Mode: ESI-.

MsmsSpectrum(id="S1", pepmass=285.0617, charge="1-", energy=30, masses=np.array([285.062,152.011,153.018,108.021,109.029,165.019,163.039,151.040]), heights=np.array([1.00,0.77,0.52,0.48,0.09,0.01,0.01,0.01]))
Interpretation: The ion is C12H13O8-. Class: Organooxygen compounds. RT 6.7 min.
Peak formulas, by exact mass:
- 109.029 C6H5O2- loss of C6H8O6
- 153.018 C7H5O4- loss of C5H8O4
- 285.062 C12H13O8- precursor

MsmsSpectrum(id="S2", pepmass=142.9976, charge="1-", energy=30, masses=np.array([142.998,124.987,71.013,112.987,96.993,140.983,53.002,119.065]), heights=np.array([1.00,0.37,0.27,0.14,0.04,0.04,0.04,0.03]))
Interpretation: The ion is C5H3O5-. RT 6.7 min.
Peak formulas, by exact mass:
- 53.002 C3HO- loss of C2H2O4
- 71.013 C3H3O2- loss of C2O3
- 96.993 C4HO3- loss of CH2O2
- 112.987 C4HO4- loss of CH2O
- 142.998 C5H3O5- precursor

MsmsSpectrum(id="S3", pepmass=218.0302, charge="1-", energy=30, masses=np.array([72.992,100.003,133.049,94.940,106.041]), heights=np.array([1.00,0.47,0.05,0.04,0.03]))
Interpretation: C7H8NO7- fits the precursor and fragments; [M-H]- of C7H9NO7. Structure not assigned. RT 6.7 min.
Peak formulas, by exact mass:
- 72.992 C2HO3- loss of C5H7NO4
- 100.003 C3H2NO3- loss of C4H6O4

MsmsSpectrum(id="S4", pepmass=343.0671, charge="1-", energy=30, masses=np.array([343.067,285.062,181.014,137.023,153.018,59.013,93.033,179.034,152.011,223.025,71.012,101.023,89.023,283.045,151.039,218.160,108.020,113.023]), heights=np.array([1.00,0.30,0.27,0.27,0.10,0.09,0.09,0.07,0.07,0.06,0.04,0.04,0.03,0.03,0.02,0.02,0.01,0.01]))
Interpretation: C14H15O10-; most likely C14H16O10 as [M-H]-. No structure assigned. RT 6.7 min.
Peak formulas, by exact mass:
- 59.013 C2H3O2-
- 71.012 C3H3O2-
- 89.023 C3H5O3-
- 93.033 C6H5O-
- 101.023 C4H5O3-
- 113.023 C5H5O3-
- 137.023 C7H5O3-
- 151.039 C8H7O3- loss of C6H8O7
- 153.018 C7H5O4- loss of C7H10O6
- 179.034 C9H7O4- loss of C5H8O6
- 181.014 C8H5O5- loss of C6H10O5
- 223.025 C10H7O6- loss of C4H8O4
- 283.045 C12H11O8- loss of C2H4O2
- 285.062 C12H13O8- loss of C2H2O2
- 343.067 C14H15O10- precursor

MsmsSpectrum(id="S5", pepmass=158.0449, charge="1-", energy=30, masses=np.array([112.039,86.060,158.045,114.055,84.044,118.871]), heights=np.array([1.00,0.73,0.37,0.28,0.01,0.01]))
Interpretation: The ion is C6H8NO4-. RT 6.7 min.
Peak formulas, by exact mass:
- 86.060 C4H8NO- loss of C2O3
- 112.039 C5H6NO2- loss of CH2O2
- 114.055 C5H8NO2- loss of CO2
- 158.045 C6H8NO4- precursor

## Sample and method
Organism or sample type: Arabidopsis thaliana
Acquired on: Thermo Q Exactive HF hybrid Orbitrap
Preparation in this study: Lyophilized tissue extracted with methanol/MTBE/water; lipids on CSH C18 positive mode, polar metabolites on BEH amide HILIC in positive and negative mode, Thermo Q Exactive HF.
Method: HILIC amide, negative mode
Material: plant tissue
Data set: Arabidopsis Nit1 knockout metabolomics
